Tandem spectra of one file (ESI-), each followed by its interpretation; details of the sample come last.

{"spectrum_id": "S1", "precursor_charge": "1-", "precursor_mz": 483.2727, "energy": 27.5, "ms2": [[78.9590, 8, "O3P-"], [152.9958, 16, "C3H6O5P-"], [255.2328, 100, "C16H31O2-"], [483.2726, 40, "C22H44O9P- (precursor)"]]}
ID: Level 3: LPG 16:0 | C22H45O9P | [M-H]-. The spectrum gives chain length, not branching or attachment site.

{"spectrum_id": "S2", "precursor_charge": "1-", "precursor_mz": 487.2178, "energy": 27.5, "ms2": [[59.0138, 100, "C2H3O2-"], [71.0138, 9, "C3H3O2-"], [73.0295, 6, "C3H5O2-"], [101.0244, 7, "C4H5O3-"], [109.0298, 4, "C6H5O2-"], [113.0244, 6, "C5H5O3-"], [124.0166, 5], [125.0244, 46, "C6H5O3-"], [137.0246, 8, "C7H5O3-"], [151.0400, 13, "C8H7O3-"], [152.0846, 7], [153.0920, 17, "C9H13O2-"], [169.0141, 17, "C7H5O5-"], [177.0193, 4, "C9H5O4-"], [205.1232, 7, "C13H17O2-"], [223.1334, 4, "C13H19O3-"], [317.0667, 16], [335.0775, 20], [367.1760, 21, "C19H27O7-"], [427.1971, 11, "C21H31O9- (loss of C2H4O2)"]]}
ID: Ion formula C23H35O11-; adduct and structure open.

{"spectrum_id": "S3", "precursor_charge": "1-", "precursor_mz": 483.2750, "energy": 27.5, "ms2": [[65.0396, 1, "C5H5-"], [95.0138, 2, "C5H3O2-"], [108.0216, 3, "C6H4O2-•"], [109.0295, 21, "C6H5O2-"], [122.0370, 1], [123.0086, 1], [123.0453, 2, "C7H7O2-"], [124.0164, 3, "C6H4O3-•"], [125.0246, 4, "C6H5O3-"], [137.0244, 17, "C7H5O3-"], [138.0324, 4, "C7H6O3-•"], [151.0401, 16, "C8H7O3-"], [165.0551, 2, "C9H9O3-"], [179.0718, 1, "C10H11O3-"], [207.1024, 2, "C12H15O3-"], [301.1812, 3, "C19H25O3-"], [302.1879, 2], [329.2127, 2, "C21H29O3-"], [330.2205, 2], [410.2108, 2], [424.2617, 3, "C27H36O4-•"], [425.2309, 1], [426.2405, 1], [450.2414, 2], [451.2473, 2], [465.2632, 1], [468.2515, 20, "C28H36O6-•"], [483.2751, 100, "C29H39O6- (precursor)"]]}
ID: Likely formula C29H40O6 ([M-H]-, ion C29H39O6-).

{"spectrum_id": "S4", "precursor_charge": "1-", "precursor_mz": 486.1980, "energy": 27.5, "ms2": [[55.0186, 6, "C3H3O-"], [57.0344, 5, "C3H5O-"], [59.0138, 56, "C2H3O2-"], [71.0138, 67, "C3H3O2-"], [73.0294, 21, "C3H5O2-"], [83.0138, 12, "C4H3O2-"], [85.0295, 30, "C4H5O2-"], [89.0243, 11, "C3H5O3-"], [99.0084, 7, "C4H3O3-"], [101.0244, 44, "C4H5O3-"], [113.0245, 30, "C5H5O3-"], [125.0244, 21, "C6H5O3-"], [126.0276, 4], [143.0351, 4, "C6H7O4-"], [159.0290, 4, "C6H7O5-"], [161.0249, 6, "C9H5O3-"], [161.0456, 33, "C6H9O5-"], [262.1904, 6], [263.1629, 5], [264.1681, 12], [311.1499, 100, "C16H23O6-"], [324.1882, 6], [443.1921, 100, "C21H31O10- (loss of HNCO)"]]}
ID: Ion formula probably C22H32NO11-.

{"spectrum_id": "S5", "precursor_charge": "1-", "precursor_mz": 483.2236, "energy": 27.5, "ms2": [[59.0138, 100, "C2H3O2-"], [71.0136, 11, "C3H3O2-"], [73.0294, 13, "C3H5O2-"], [78.9188, 5], [80.9167, 29], [82.9541, 5], [83.0138, 5, "C4H3O2-"], [85.0294, 5, "C4H5O2-"], [89.0242, 5, "C3H5O3-"], [101.0245, 11, "C4H5O3-"], [113.0248, 8, "C5H5O3-"], [141.0167, 18], [161.0450, 4, "C6H9O5-"], [255.0294, 4], [271.0255, 8], [300.0273, 16], [301.0354, 10], [397.1783, 9], [447.0925, 25]]}
ID: Ion formula C24H35O10-; adduct and structure open.

{"spectrum_id": "S6", "precursor_charge": "1-", "precursor_mz": 485.1776, "energy": 27.5, "ms2": [[59.0138, 44, "C2H3O2-"], [71.0138, 22, "C3H3O2-"], [73.0294, 4, "C3H5O2-"], [82.9541, 42], [83.0139, 7, "C4H3O2-"], [85.0294, 6, "C4H5O2-"], [89.0244, 17, "C3H5O3-"], [96.9600, 12], [101.0244, 27, "C4H5O3-"], [113.0245, 8, "C5H5O3-"], [119.0349, 7, "C4H7O4-"], [160.0639, 11, "C9H8N2O-•"], [161.0720, 66, "C9H9N2O-"], [175.0876, 27, "C10H11N2O-"], [187.0878, 5, "C11H11N2O-"], [189.0668, 88, "C10H9N2O2-"], [203.0825, 23, "C11H11N2O2-"], [203.1188, 6, "C12H15N2O-"], [229.0981, 8, "C13H13N2O2-"], [305.1138, 24, "C15H17N2O5-"], [485.1777, 100, "C21H29N2O11- (precursor)"]]}
ID: Likely formula C21H30N2O11 ([M-H]-, ion C21H29N2O11-).

{"spectrum_id": "S7", "precursor_charge": "1-", "precursor_mz": 485.2542, "energy": 27.5, "ms2": [[95.0136, 2, "C5H3O2-"], [108.0211, 1], [109.0293, 2, "C6H5O2-"], [110.0010, 1], [111.0087, 1, "C5H3O3-"], [122.0372, 2], [123.0088, 21], [123.0447, 1, "C7H7O2-"], [124.0168, 7, "C6H4O3-•"], [125.0245, 1, "C6H5O3-"], [137.0244, 16, "C7H5O3-"], [139.0033, 2], [151.0032, 1], [151.0400, 1, "C8H7O3-"], [152.0110, 2], [165.0191, 10, "C8H5O4-"], [179.0713, 2, "C10H11O3-"], [365.2464, 1], [387.2519, 1], [409.2385, 3, "C26H33O4- (loss of C2H4O3)"], [425.2334, 1, "C26H33O5- (loss of C2H4O2)"], [435.2159, 2], [439.2479, 2, "C27H35O5- (loss of CH2O2)"], [453.2280, 6, "C27H33O6- (loss of CH4O)"], [457.2592, 9, "C27H37O6- (loss of CO)"], [467.1889, 2], [467.2437, 1, "C28H35O6- (loss of H2O)"], [485.2535, 100, "C28H37O7- (precursor)"]]}
ID: Ion formula C28H37O7-; adduct and structure open.

{"spectrum_id": "S8", "precursor_charge": "1-", "precursor_mz": 488.0833, "energy": 27.5, "ms2": [[61.9883, 89], [109.0295, 55, "C6H5O2-"], [123.0452, 5, "C7H7O2-"], [125.0244, 18, "C6H5O3-"], [137.0245, 8, "C7H5O3-"], [151.0403, 5, "C8H7O3-"], [153.0193, 100, "C7H5O4-"], [203.0712, 6, "C12H11O3-"], [245.0815, 10, "C14H13O4-"], [271.0612, 11, "C15H11O5-"], [289.0717, 64, "C15H13O6-"], [425.0877, 31]]}
ID: The ion is best explained as C22H18NO12-.

{"spectrum_id": "S9", "precursor_charge": "1-", "precursor_mz": 483.2961, "energy": 27.5, "ms2": [[95.0502, 70, "C6H7O-"], [139.0765, 39, "C8H11O2-"], [211.0610, 100, "C10H11O5-"], [333.2067, 9, "C20H29O4-"], [407.2774, 5]]}
ID: Formula only (level 4): ion C26H43O8-; adduct uncertain.

{"spectrum_id": "S10", "precursor_charge": "1-", "precursor_mz": 487.2184, "energy": 27.5, "ms2": [[59.0138, 74, "C2H3O2-"], [71.0138, 28, "C3H3O2-"], [73.0295, 42, "C3H5O2-"], [82.9541, 71], [83.0138, 10, "C4H3O2-"], [85.0295, 7, "C4H5O2-"], [89.0244, 8, "C3H5O3-"], [101.0244, 28, "C4H5O3-"], [113.0245, 9, "C5H5O3-"], [221.1551, 17, "C14H21O2-"], [383.2068, 9, "C20H31O7-"], [401.2175, 28, "C20H33O8- (loss of C3H2O3)"], [443.2283, 100, "C22H35O9- (loss of CO2)"]]}
ID: Likely formula C23H36O11 ([M-H]-, ion C23H35O11-).

{"spectrum_id": "S11", "precursor_charge": "1-", "precursor_mz": 485.2393, "energy": 27.5, "ms2": [[59.0138, 100, "C2H3O2-"], [71.0139, 19, "C3H3O2-"], [73.0296, 9, "C3H5O2-"], [83.0139, 5, "C4H3O2-"], [85.0295, 10, "C4H5O2-"], [101.0245, 20, "C4H5O3-"], [113.0243, 8, "C5H5O3-"], [161.0449, 6, "C6H9O5-"], [381.2280, 8, "C21H33O6-"], [399.2381, 42, "C21H35O7- (loss of C3H2O3)"], [441.2493, 13, "C23H37O8- (loss of CO2)"], [447.0930, 5]]}
ID: Ion formula probably C24H37O10-.

{"spectrum_id": "S12", "precursor_charge": "1-", "precursor_mz": 483.3475, "energy": 27.5, "ms2": [[55.0187, 2, "C3H3O-"], [95.0501, 1, "C6H7O-"], [105.0710, 1, "C8H9-"], [136.0529, 6, "C8H8O2-•"], [149.0607, 10, "C9H9O2-"], [150.0683, 1], [163.0762, 1, "C10H11O2-"], [177.0921, 1, "C11H13O2-"], [191.1075, 1, "C12H15O2-"], [205.1229, 1, "C13H17O2-"], [219.1384, 1, "C14H19O2-"], [233.1546, 1, "C15H21O2-"], [247.1705, 1, "C16H23O2-"], [261.1862, 1, "C17H25O2-"], [275.2013, 1, "C18H27O2-"], [331.2637, 1, "C22H35O2-"], [399.3265, 1, "C27H43O2- (loss of C4H4O2)"], [409.3107, 1, "C28H41O2- (loss of C3H6O2)"], [427.3223, 1, "C28H43O3- (loss of C3H4O)"], [439.3577, 6, "C30H47O2- (loss of CO2)"], [440.3597, 1], [468.3261, 1], [483.3475, 100, "C31H47O4- (precursor)"]]}
ID: Likely formula C31H48O4 ([M-H]-, ion C31H47O4-). Class: Phenols.
Chance of each structure for C31H48O4 [M-H]-: COc1cc(O)cc(CCCCCCCCCCCCCCCCCc2cc(O)c(C)c(O)c2)c1 (in silico) (8%) | Cc1c(O)cc(CCCCCCCCCCCCCCCCCc2cc(O)c(C)c(O)c2)cc1O (in silico) (6%) | COc1cc(CCCCCCCCCCCCCCCCc2cc(O)c(C)c(O)c2)cc(O)c1C (in silico) (5%) | something else (81%)

{"spectrum_id": "S13", "precursor_charge": "1-", "precursor_mz": 485.2024, "energy": 27.5, "ms2": [[57.0345, 5, "C3H5O-"], [59.0138, 34, "C2H3O2-"], [68.9956, 5], [71.0137, 13, "C3H3O2-"], [73.0294, 4, "C3H5O2-"], [83.0138, 6, "C4H3O2-"], [85.0294, 8, "C4H5O2-"], [101.0244, 8, "C4H5O3-"], [112.9856, 6], [113.0244, 4, "C5H5O3-"], [125.0244, 27, "C6H5O3-"], [161.0244, 10, "C9H5O3-"], [237.1494, 100, "C14H21O3-"], [285.0403, 12], [323.1491, 4, "C17H23O6-"], [381.1917, 55, "C20H29O7-"], [399.2021, 81, "C20H31O8- (loss of C3H2O3)"], [441.2125, 51, "C22H33O9- (loss of CO2)"], [485.1994, 5, "C23H33O11- (precursor)"]]}
ID: Likely formula C23H34O11 ([M-H]-, ion C23H33O11-).

{"spectrum_id": "S14", "precursor_charge": "1-", "precursor_mz": 481.3318, "energy": 27.5, "ms2": [[55.0187, 2, "C3H3O-"], [95.0500, 1, "C6H7O-"], [105.0709, 1, "C8H9-"], [136.0530, 8, "C8H8O2-•"], [137.0605, 1, "C8H9O2-"], [149.0608, 14, "C9H9O2-"], [163.0763, 3, "C10H11O2-"], [177.0923, 1, "C11H13O2-"], [191.1077, 1, "C12H15O2-"], [205.1234, 3, "C13H17O2-"], [259.1697, 1, "C17H23O2-"], [273.1852, 1, "C18H25O2-"], [329.2477, 1, "C22H33O2-"], [397.3098, 1], [407.2944, 1], [425.3058, 1, "C28H41O3- (loss of C3H4O)"], [437.3412, 6], [451.2683, 1], [481.3320, 100, "C31H45O4- (precursor)"]]}
ID: Likely formula C31H46O4 ([M-H]-, ion C31H45O4-). Class: Phenols.
Chance of each structure for C31H46O4 [M-H]-: Cc1c(O)cc(CCCCCCCC2CC2CCCCCCCc2cc(O)c(C)c(O)c2)cc1O (10%) | COc1cc(CCCCCCCC=CCCCCCCCc2cc(O)c(C)c(O)c2)cc(O)c1C (in silico) (8%) | Cc1c(O)cc(CCCCCCCC=CCCCCCCCCc2cc(O)c(C)c(O)c2)cc1O (in silico) (7%) | COc1cc(O)cc(CCCCCCCC=CCCCCCCCCc2cc(O)c(C)c(O)c2)c1 (in silico) (3%) | something else (72%)

{"spectrum_id": "S15", "precursor_charge": "1-", "precursor_mz": 485.2025, "energy": 27.5, "ms2": [[57.0345, 14, "C3H5O-"], [59.0138, 7, "C2H3O2-"], [83.0139, 5, "C4H3O2-"], [105.0347, 5, "C7H5O-"], [125.0244, 100, "C6H5O3-"], [125.0607, 6, "C7H9O2-"], [137.0244, 6, "C7H5O3-"], [139.0763, 6, "C8H11O2-"], [151.0762, 9, "C9H11O2-"], [153.0921, 4, "C9H13O2-"], [161.0244, 38, "C9H5O3-"], [177.0558, 4, "C10H9O3-"], [192.0057, 7], [193.0141, 14, "C9H5O5-"], [195.0297, 8, "C9H7O5-"], [197.0454, 7, "C9H9O5-"], [201.1285, 4, "C14H17O-"], [204.1152, 5], [219.1388, 9, "C14H19O2-"], [263.1287, 34, "C15H19O4-"], [287.0558, 6], [305.0658, 7], [470.0467, 18]]}
ID: Ion formula probably C23H33O11-.

{"spectrum_id": "S16", "precursor_charge": "1-", "precursor_mz": 483.2728, "energy": 27.5, "ms2": [[78.9590, 20, "O3P-"], [152.9958, 30, "C3H6O5P-"], [227.0329, 5, "C6H12O7P-"], [255.2329, 100, "C16H31O2-"], [483.2726, 63, "C22H44O9P- (precursor)"]]}
ID: Level 3: LPG 16:0 | C22H45O9P | [M-H]-.

{"spectrum_id": "S17", "precursor_charge": "1-", "precursor_mz": 487.1607, "energy": 27.5, "ms2": [[57.0345, 12, "C3H5O-"], [59.0138, 6, "C2H3O2-"], [105.0346, 5, "C7H5O-"], [125.0245, 100, "C6H5O3-"], [137.0244, 12, "C7H5O3-"], [155.1078, 11, "C9H15O2-"], [161.0244, 44, "C9H5O3-"], [199.0975, 17, "C10H15O4-"], [269.0453, 10, "C15H9O5-"], [287.0561, 12, "C15H11O6-"]]}
ID: Likely formula C25H28O10 ([M-H]-, ion C25H27O10-).

{"spectrum_id": "S18", "precursor_charge": "1-", "precursor_mz": 483.2962, "energy": 27.5, "ms2": [[95.0503, 65, "C6H7O-"], [139.0765, 36, "C8H11O2-"], [211.0612, 100, "C10H11O5-"], [407.2801, 6, "C24H39O5- (loss of C2H4O3)"], [483.2952, 7, "C26H43O8- (precursor)"]]}
ID: Ion C26H43O8-; neutral C26H44O8, RDBE 5; structure open.

{"spectrum_id": "S19", "precursor_charge": "1-", "precursor_mz": 484.2550, "energy": 27.5, "ms2": [[59.0138, 100, "C2H3O2-"], [61.9883, 17], [71.0138, 14, "C3H3O2-"], [101.0245, 10, "C4H5O3-"], [399.2386, 13, "C21H35O7- (loss of C3H3NO2)"]]}
ID: Precursor ion composition C24H38NO9-; no structure assigned.

{"spectrum_id": "S20", "precursor_charge": "1-", "precursor_mz": 485.2539, "energy": 27.5, "ms2": [[215.0348, 13, "C12H7O4-"], [412.2614, 4], [413.2694, 100, "C26H37O4- (loss of C2O3)"], [485.2532, 44, "C28H37O7- (precursor)"]]}
ID: Ion formula C28H37O7-; adduct and structure open.

{"spectrum_id": "S21", "precursor_charge": "1-", "precursor_mz": 483.1870, "energy": 27.5, "ms2": [[59.0138, 100, "C2H3O2-"], [71.0138, 27, "C3H3O2-"], [73.0294, 60, "C3H5O2-"], [83.0138, 12, "C4H3O2-"], [85.0295, 5, "C4H5O2-"], [89.0244, 13, "C3H5O3-"], [101.0244, 39, "C4H5O3-"], [109.0295, 8, "C6H5O2-"], [113.0244, 12, "C5H5O3-"], [119.0350, 5, "C4H7O4-"], [133.0658, 11, "C9H9O-"], [139.0765, 15, "C8H11O2-"], [161.0455, 8, "C6H9O5-"], [217.1230, 4, "C14H17O2-"], [313.1292, 11, "C15H21O7-"], [331.1396, 10, "C15H23O8-"], [372.1421, 25, "C17H24O9-•"], [373.1503, 6, "C17H25O9-"], [439.1973, 5, "C22H31O9- (loss of CO2)"], [483.1871, 67, "C23H31O11- (precursor)"]]}
ID: Likely formula C23H32O11 ([M-H]-, ion C23H31O11-).

{"spectrum_id": "S22", "precursor_charge": "1-", "precursor_mz": 485.1452, "energy": 27.5, "ms2": [[57.0344, 15, "C3H5O-"], [59.0137, 16, "C2H3O2-"], [61.9881, 5], [83.0137, 5, "C4H3O2-"], [84.9509, 4], [125.0244, 100, "C6H5O3-"], [137.0242, 19, "C7H5O3-"], [152.0118, 4], [161.0244, 42, "C9H5O3-"], [167.0345, 4, "C8H7O4-"], [237.1132, 9, "C13H17O4-"], [237.1495, 6], [261.1484, 5], [263.1288, 10, "C15H19O4-"], [269.0462, 8, "C15H9O5-"], [277.1444, 10], [279.1244, 14, "C15H19O5-"], [287.0569, 12, "C15H11O6-"], [305.1389, 5, "C17H21O5-"], [323.1505, 12], [381.1896, 6], [399.2013, 5], [425.1802, 7], [447.0925, 5]]}
ID: Ion formula probably C25H25O10-.

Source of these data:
Study organism: Ardisia japonica
Acquired on: Q Exactive
Title: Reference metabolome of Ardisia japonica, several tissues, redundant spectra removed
